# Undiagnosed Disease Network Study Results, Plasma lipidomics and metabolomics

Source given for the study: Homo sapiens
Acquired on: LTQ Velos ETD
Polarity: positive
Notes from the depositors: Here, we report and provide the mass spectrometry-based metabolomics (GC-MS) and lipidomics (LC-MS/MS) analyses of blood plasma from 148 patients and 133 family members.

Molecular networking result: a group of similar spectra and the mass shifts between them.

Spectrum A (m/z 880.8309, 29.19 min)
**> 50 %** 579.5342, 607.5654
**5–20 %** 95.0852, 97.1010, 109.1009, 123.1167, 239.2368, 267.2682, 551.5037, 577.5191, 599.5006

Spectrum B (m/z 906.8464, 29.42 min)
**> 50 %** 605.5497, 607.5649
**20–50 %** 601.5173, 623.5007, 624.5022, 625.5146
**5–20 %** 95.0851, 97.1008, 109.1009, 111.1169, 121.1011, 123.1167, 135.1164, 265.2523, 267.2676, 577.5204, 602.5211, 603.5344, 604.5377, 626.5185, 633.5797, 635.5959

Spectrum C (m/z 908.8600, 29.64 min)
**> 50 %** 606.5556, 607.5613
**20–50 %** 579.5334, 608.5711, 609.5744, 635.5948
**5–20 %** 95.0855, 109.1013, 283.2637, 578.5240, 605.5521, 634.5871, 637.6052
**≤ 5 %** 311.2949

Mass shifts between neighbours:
B to C: +2.0135, +H2
A to B: +26.0155, +C2H2

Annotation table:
C: [M+NH4]+ of TG 54:0, C57H110O6 (rule-based lipid annotation).
B: Lipid: TG 54:1 (C57H108O6, [M+NH4]+). Sum composition; the individual chains are not resolved.
A: Assigned ions: 607.5654 C39H75O4+, 579.5342 C37H71O4+. [M+NH4]+ of TG 52:0, C55H106O6 (rule-based lipid annotation). Sum composition; the individual chains are not resolved.
